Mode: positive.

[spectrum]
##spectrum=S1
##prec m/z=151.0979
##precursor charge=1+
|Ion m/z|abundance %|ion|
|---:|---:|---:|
|56.0502|100|C3H6N+|
|61.0113|44||
|67.0296|52|C3H3N2+|
|68.0500|33|C4H6N+|
|104.0531|77||
|109.0762|38|C6H9N2+|
|110.0352|35||
|110.0715|77|C5H8N3+|
|111.0794|65||
|122.0713|32|C6H8N3+|
|124.0869|28|C6H10N3+|
|133.0316|52||
|149.0816|41||
|151.0976|60|C7H11N4+ (precursor)|
Call: The ion is C7H11N4+. (p = 0.92). Observed at 4.6 min.

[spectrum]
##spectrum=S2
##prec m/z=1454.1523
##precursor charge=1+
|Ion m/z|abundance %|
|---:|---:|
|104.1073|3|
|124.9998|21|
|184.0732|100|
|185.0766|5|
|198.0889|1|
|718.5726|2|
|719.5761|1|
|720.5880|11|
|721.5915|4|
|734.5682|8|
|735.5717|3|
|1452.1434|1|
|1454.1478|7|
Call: Unassigned. Observed at 4.6 min.

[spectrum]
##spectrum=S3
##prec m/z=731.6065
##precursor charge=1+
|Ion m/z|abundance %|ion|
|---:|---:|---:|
|55.0549|1||
|57.0706|3||
|60.0814|5|C3H10N+|
|69.0705|2||
|71.0735|3||
|71.0861|2||
|86.0968|29|C5H12N+|
|98.9844|3||
|104.1074|3||
|124.9998|19|C2H6O4P+|
|184.0732|100|C5H15NO4P+|
|185.0766|4||
|339.2891|2||
|589.5546|3||
Call: Lipid: SM 36:1;O2 (C41H83N2O6P, [M+H]+). Only the total of carbons and double bonds is known. Observed at 4.6 min.

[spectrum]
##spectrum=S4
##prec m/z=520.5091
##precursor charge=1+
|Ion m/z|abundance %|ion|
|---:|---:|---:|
|56.0502|5|C3H6N+|
|67.0548|6|C5H7+|
|79.0547|4|C6H7+|
|81.0704|5|C6H9+|
|82.0655|19|C5H8N+|
|95.0858|5|C7H11+|
|96.0811|5|C6H10N+|
|104.1072|4||
|184.0729|6||
|252.2678|9|C17H34N+|
|264.2679|100|C18H34N+|
|265.2714|18||
|282.2783|9|C18H36NO+|
|520.5085|10|C34H66NO2+ (precursor)|
Call: Cer 18:1;O2/16:0, C34H67NO3, [M+H-H2O]+; ceramide by its class-specific fragments. Double-bond positions are not determined. Observed at 4.6 min.

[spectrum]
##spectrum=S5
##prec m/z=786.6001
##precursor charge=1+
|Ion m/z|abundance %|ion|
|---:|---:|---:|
|60.0814|7|C3H10N+|
|71.0735|4||
|86.0968|33|C5H12N+|
|87.1001|2||
|98.9844|4||
|104.1072|2||
|124.9998|23|C2H6O4P+|
|184.0732|100|C5H15NO4P+|
|185.0768|5||
Call: Fragments are those of a phosphatidylcholine. Mass fits PC 36:2, C44H84NO8P, as [M+H]+. Sum composition; the individual chains are not resolved. Observed at 4.7 min.

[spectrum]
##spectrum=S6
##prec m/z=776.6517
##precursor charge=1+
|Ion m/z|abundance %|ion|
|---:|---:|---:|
|60.0814|6|C3H10N+|
|67.0548|4||
|71.0735|4||
|79.0548|3||
|81.0704|3||
|86.0969|32|C5H12N+|
|91.0545|3||
|93.0702|3||
|95.0859|2||
|98.9845|3||
|124.9999|20|C2H6O4P+|
|184.0732|100|C5H15NO4P+|
|185.0769|10||
|385.2727|4||
Call: ether phosphatidylcholine; PC O-36:0; C44H90NO7P; [M+H]+. Sum composition; the individual chains are not resolved. Observed at 4.7 min.

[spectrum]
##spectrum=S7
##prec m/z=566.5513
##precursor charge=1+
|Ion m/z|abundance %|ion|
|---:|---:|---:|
|57.0705|7|C4H9+|
|67.0548|7|C5H7+|
|69.0705|5|C5H9+|
|79.0547|6|C6H7+|
|81.0704|8|C6H9+|
|82.0656|19|C5H8N+|
|95.0858|7|C7H11+|
|252.2679|9|C17H34N+|
|264.2680|100|C18H34N+|
|265.2715|19||
|282.2782|9||
|284.2950|7|C18H38NO+|
|548.5412|10|C36H70NO2+|
|550.5539|7||
Call: Fragments are those of a ceramide. Mass fits Cer 18:1;O2/18:0, C36H71NO3, as [M+H]+. Observed at 4.7 min.

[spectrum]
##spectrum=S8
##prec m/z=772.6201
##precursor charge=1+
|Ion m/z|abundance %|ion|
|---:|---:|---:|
|60.0815|6|C3H10N+|
|71.0735|3||
|86.0969|30|C5H12N+|
|87.1001|2||
|98.9845|3||
|104.1073|2||
|124.9999|21|C2H6O4P+|
|184.0732|100|C5H15NO4P+|
|185.0767|6||
Call: Lipid: PC O-36:2 (C44H86NO7P, [M+H]+). Observed at 4.7 min.

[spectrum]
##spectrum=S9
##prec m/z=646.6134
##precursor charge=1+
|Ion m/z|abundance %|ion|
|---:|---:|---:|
|56.0502|5|C3H6N+|
|67.0548|6|C5H7+|
|79.0547|5|C6H7+|
|81.0704|6|C6H9+|
|82.0656|24|C5H8N+|
|93.0702|4|C7H9+|
|95.0859|5|C7H11+|
|96.0812|5|C6H10N+|
|252.2682|7|C17H34N+|
|262.2525|5|C18H32N+|
|264.2681|100|C18H34N+|
|265.2715|18||
|282.2787|9|C18H36NO+|
|628.6018|6|C42H78NO2+|
Call: Level 3: Cer 18:1;O2/24:2 | C42H79NO3 | [M+H]+. Double-bond positions are not determined. Observed at 4.7 min.

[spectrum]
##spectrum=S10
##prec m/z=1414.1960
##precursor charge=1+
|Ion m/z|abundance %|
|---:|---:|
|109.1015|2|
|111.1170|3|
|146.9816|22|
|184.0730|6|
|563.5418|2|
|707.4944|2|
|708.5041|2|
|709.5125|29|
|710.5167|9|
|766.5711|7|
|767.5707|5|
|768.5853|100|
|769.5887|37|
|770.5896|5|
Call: Unknown. Observed at 4.8 min.

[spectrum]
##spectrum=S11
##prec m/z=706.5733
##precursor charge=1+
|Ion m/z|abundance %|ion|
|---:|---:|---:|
|57.0706|3||
|60.0815|5|C3H10N+|
|71.0735|3||
|71.0860|2||
|85.1016|2||
|86.0968|27|C5H12N+|
|98.9844|3||
|104.1073|2||
|124.9998|20|C2H6O4P+|
|184.0732|100|C5H15NO4P+|
|185.0767|8||
|186.0776|2||
|313.2725|2||
|564.5433|3||
Call: ether phosphatidylcholine; PC O-31:0; C39H80NO7P; [M+H]+. Only the total of carbons and double bonds is known. Observed at 4.8 min.

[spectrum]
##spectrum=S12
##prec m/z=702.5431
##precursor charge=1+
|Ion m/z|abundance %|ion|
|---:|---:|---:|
|55.0550|10|C4H7+|
|57.0706|8|C4H9+|
|67.0549|8|C5H7+|
|69.0705|11|C5H9+|
|81.0704|8|C6H9+|
|83.0860|7|C6H11+|
|86.0969|27|C5H12N+|
|95.0859|7|C7H11+|
|124.9999|20|C2H6O4P+|
|184.0733|100|C5H15NO4P+|
|313.2729|7|C19H37O3+|
|339.2888|36|C21H39O3+|
|340.2920|7||
|364.2608|10|C18H39NO4P+|
Call: The ion is C39H77NO7P+. (p = 0.97). Observed at 4.8 min.

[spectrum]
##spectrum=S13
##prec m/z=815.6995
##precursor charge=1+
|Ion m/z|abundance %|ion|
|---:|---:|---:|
|60.0814|6|C3H10N+|
|71.0735|3||
|86.0968|29|C5H12N+|
|87.1000|2||
|98.9845|3||
|104.1072|2||
|124.9998|19|C2H6O4P+|
|146.9816|1||
|184.0732|100|C5H15NO4P+|
|185.0767|7||
|186.0776|2||
Call: [M+H]+ of SM 42:1;O2, C47H95N2O6P (rule-based lipid annotation). Sum composition; the individual chains are not resolved. Observed at 4.9 min.

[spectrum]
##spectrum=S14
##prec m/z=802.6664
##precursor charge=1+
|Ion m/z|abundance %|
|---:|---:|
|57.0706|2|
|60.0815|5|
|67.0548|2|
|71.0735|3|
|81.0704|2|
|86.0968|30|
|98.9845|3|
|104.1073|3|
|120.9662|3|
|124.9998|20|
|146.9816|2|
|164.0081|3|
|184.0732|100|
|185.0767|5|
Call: Unassigned. Observed at 4.9 min.

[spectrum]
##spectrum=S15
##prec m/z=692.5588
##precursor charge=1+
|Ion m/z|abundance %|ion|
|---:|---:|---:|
|57.0706|2||
|60.0815|5|C3H10N+|
|71.0735|3||
|71.0860|1||
|86.0968|28|C5H12N+|
|87.1001|1||
|98.9844|2||
|104.1074|2||
|124.9999|19|C2H6O4P+|
|184.0732|100|C5H15NO4P+|
|185.0766|5||
|692.5544|2|C38H79NO7P+ (precursor)|
Call: Lipid: PC O-30:0 (C38H78NO7P, [M+H]+). Observed at 4.9 min.

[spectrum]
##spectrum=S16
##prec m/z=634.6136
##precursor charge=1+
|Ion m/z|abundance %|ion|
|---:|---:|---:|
|56.0502|8|C3H6N+|
|67.0548|11|C5H7+|
|79.0548|9|C6H7+|
|81.0703|9|C6H9+|
|82.0656|31|C5H8N+|
|93.0702|8|C7H9+|
|95.0859|9|C7H11+|
|250.2525|40|C17H32N+|
|252.2683|8|C17H34N+|
|262.2524|34|C18H32N+|
|264.2680|100|C18H34N+|
|265.2718|19||
|282.2781|9||
|616.6027|13|C41H78NO2+|
Call: Lipid: Cer 41:2;O2 (C41H79NO3, [M+H]+). Sum composition; the individual chains are not resolved. Observed at 4.9 min.

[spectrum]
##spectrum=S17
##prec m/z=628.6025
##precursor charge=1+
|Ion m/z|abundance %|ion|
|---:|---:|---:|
|56.0502|6|C3H6N+|
|67.0548|10|C5H7+|
|79.0547|7|C6H7+|
|81.0704|9|C6H9+|
|82.0656|29|C5H8N+|
|93.0702|6|C7H9+|
|95.0859|7|C7H11+|
|96.0811|6|C6H10N+|
|252.2682|8|C17H34N+|
|262.2525|27|C18H32N+|
|264.2680|100|C18H34N+|
|265.2715|18||
|282.2786|9|C18H36NO+|
|628.6036|7|C42H78NO2+ (precursor)|
Call: ceramide; Cer 18:1;O2/24:2; C42H79NO3; [M+H-H2O]+. Observed at 4.9 min.

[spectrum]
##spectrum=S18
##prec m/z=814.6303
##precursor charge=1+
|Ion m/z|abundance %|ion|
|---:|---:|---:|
|60.0815|6|C3H10N+|
|71.0735|3||
|86.0968|30|C5H12N+|
|87.1001|2||
|98.9845|3||
|104.1073|2||
|124.9999|21|C2H6O4P+|
|184.0732|100|C5H15NO4P+|
|185.0768|7||
|186.0777|1||
Call: Lipid: PC 38:2 (C46H88NO8P, [M+H]+). Observed at 4.9 min.

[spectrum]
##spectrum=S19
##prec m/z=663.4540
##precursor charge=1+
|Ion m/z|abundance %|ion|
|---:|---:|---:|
|57.0706|58||
|251.0462|17||
|327.0772|100|C18H16O4P+|
|328.0806|18||
|383.1399|64|C22H24O4P+|
|384.1431|13||
|439.2024|69|C26H32O4P+|
|440.2058|18||
|495.2651|47|C30H40O4P+|
|496.2684|14||
|551.3282|54|C34H48O4P+|
|552.3315|19||
|607.3904|43|C38H56O4P+|
|608.3941|19||
Call: Tentative: Tris(2,4-di-tert-butylphenyl)phosphate (C42H63O4P, [M+H]+), CC(C)(C)c1ccc(OP(=O)(Oc2ccc(C(C)(C)C)cc2C(C)(C)C)Oc2ccc(C(C)(C)C)cc2C(C)(C)C)c(C(C)(C)C)c1, or a close isomer. Observed at 5.0 min.

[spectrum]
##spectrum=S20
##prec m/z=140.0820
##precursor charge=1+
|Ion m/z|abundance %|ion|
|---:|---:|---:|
|56.0502|14|C3H6N+|
|57.0454|13|C2H5N2+|
|58.0294|28|C2H4NO+|
|70.0657|16|C4H8N+|
|71.0609|7|C3H7N2+|
|81.0452|9|C4H5N2+|
|95.0607|7|C5H7N2+|
|96.0811|7||
|97.0763|8|C5H9N2+|
|98.0716|100|C4H8N3+|
|99.0556|20|C4H7N2O+|
|122.0713|54|C6H8N3+|
|138.1022|10||
|140.0816|53|C6H10N3O+ (precursor)|
Call: Likely formula C6H9N3O ([M+H]+, ion C6H10N3O+). (p = 0.85). Observed at 5.0 min.

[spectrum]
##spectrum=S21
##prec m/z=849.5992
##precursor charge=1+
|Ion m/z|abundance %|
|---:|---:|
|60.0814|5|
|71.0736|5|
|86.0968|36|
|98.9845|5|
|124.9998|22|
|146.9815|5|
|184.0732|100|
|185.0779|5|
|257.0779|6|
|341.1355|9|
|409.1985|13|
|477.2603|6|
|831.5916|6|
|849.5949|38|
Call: No confident match or formula. Observed at 5.0 min.

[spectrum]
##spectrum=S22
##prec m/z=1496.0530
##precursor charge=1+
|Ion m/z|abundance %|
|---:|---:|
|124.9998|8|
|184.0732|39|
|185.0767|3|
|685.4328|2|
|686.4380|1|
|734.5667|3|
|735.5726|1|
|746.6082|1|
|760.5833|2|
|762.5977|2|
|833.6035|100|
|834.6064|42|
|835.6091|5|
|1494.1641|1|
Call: No confident match or formula. Observed at 5.0 min.

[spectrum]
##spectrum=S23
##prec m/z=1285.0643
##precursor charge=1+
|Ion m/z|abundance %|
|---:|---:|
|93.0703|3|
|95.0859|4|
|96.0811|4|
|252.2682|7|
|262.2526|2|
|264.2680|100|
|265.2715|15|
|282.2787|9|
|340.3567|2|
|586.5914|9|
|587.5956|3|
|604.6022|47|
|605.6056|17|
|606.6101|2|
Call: Not annotated. Observed at 5.0 min.

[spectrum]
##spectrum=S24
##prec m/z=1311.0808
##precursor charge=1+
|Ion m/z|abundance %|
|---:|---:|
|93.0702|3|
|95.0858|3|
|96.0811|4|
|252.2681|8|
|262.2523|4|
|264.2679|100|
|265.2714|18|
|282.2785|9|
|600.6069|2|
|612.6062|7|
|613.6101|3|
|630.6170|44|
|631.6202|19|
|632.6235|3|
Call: No confident match or formula. Observed at 5.1 min.

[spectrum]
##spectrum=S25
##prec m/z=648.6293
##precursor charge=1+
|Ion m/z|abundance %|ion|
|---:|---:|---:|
|56.0502|6|C3H6N+|
|67.0548|6|C5H7+|
|69.0704|4|C5H9+|
|79.0547|5|C6H7+|
|81.0704|5|C6H9+|
|82.0656|26|C5H8N+|
|93.0703|6|C7H9+|
|96.0810|6|C6H10N+|
|252.2684|7|C17H34N+|
|262.2526|6|C18H32N+|
|264.2680|100|C18H34N+|
|265.2716|17||
|282.2789|9|C18H36NO+|
|630.6176|8|C42H80NO2+|
Call: ceramide; Cer 18:1;O2/24:1; C42H81NO3; [M+H]+. Double-bond positions are not determined. Observed at 5.1 min.

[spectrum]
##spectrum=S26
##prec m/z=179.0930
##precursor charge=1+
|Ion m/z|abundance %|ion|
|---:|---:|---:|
|56.0138|16|C2H2NO+|
|68.0501|19|C4H6N+|
|88.0218|16||
|91.0547|20||
|95.0607|38|C5H7N2+|
|97.0401|12|C4H5N2O+|
|110.0715|20|C5H8N3+|
|119.0492|16||
|120.0561|12|C6H6N3+|
|136.0866|22|C7H10N3+|
|137.0821|100|C6H9N4+|
|138.1022|15||
|160.0755|28|C8H8N4+•|
|179.0927|23|C8H11N4O+ (precursor)|
Call: The ion is C8H11N4O+. (p = 0.91). Observed at 5.1 min.

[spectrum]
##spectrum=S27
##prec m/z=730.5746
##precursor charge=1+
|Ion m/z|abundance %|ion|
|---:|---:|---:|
|55.0549|8|C4H7+|
|57.0706|12|C4H9+|
|67.0548|8|C5H7+|
|69.0704|12|C5H9+|
|71.0860|9|C5H11+|
|81.0704|9|C6H9+|
|86.0968|29|C5H12N+|
|95.0858|9|C7H11+|
|124.9999|19|C2H6O4P+|
|184.0732|100|C5H15NO4P+|
|339.2887|27|C21H39O3+|
|340.2922|7||
|367.3197|8|C23H43O3+|
|591.5718|11|C39H75O3+|
Call: The ion is C41H81NO7P+. (p = 0.99). Observed at 5.1 min.

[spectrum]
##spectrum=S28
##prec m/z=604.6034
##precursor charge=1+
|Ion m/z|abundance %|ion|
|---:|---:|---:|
|57.0699|4|C4H9+|
|67.0542|7|C5H7+|
|69.0704|4|C5H9+|
|79.0547|5|C6H7+|
|81.0703|7|C6H9+|
|82.0656|20|C5H8N+|
|93.0702|4|C7H9+|
|95.0859|6|C7H11+|
|96.0811|5|C6H10N+|
|252.2681|8|C17H34N+|
|264.2680|100|C18H34N+|
|265.2717|18||
|282.2785|9|C18H36NO+|
|604.6052|6|C40H78NO2+ (precursor)|
Call: Cer 18:1;O2/22:0, C40H79NO3, [M+H-H2O]+; ceramide by its class-specific fragments. Observed at 5.2 min.

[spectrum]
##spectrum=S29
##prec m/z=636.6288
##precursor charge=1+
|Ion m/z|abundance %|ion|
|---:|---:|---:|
|56.0502|5|C3H6N+|
|57.0706|5|C4H9+|
|67.0548|5|C5H7+|
|69.0704|4|C5H9+|
|79.0547|5|C6H7+|
|81.0704|6|C6H9+|
|82.0656|19|C5H8N+|
|95.0857|5|C7H11+|
|96.0812|4|C6H10N+|
|252.2682|7|C17H34N+|
|264.2680|100|C18H34N+|
|265.2715|17||
|282.2784|10|C18H36NO+|
|618.6161|9||
Call: Fragments are those of a ceramide. Mass fits Cer 18:1;O2/23:0, C41H81NO3, as [M+H]+. Double-bond positions are not determined. Observed at 5.2 min.

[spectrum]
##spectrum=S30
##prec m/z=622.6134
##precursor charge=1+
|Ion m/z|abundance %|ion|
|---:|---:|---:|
|56.0502|4|C3H6N+|
|67.0548|6|C5H7+|
|79.0546|4|C6H7+|
|81.0704|7|C6H9+|
|82.0656|23|C5H8N+|
|95.0858|5|C7H11+|
|96.0811|5|C6H10N+|
|252.2679|8|C17H34N+|
|264.2680|100|C18H34N+|
|265.2716|18||
|282.2787|9|C18H36NO+|
|604.6034|9|C40H78NO2+|
|605.6063|4||
|606.6174|7||
Call: Head-group and chain ions give ceramide: Cer 18:1;O2/22:0, C40H79NO3, [M+H]+. Observed at 5.2 min.

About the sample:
Organism: Mus musculus
MS platform: Q Exactive Plus
Sample: intestine segment position: C; treatment: carnitine; time: 10 days of treatment; health: acute Chagas disease (T. cruzi infected); material: large intestine tissue
Data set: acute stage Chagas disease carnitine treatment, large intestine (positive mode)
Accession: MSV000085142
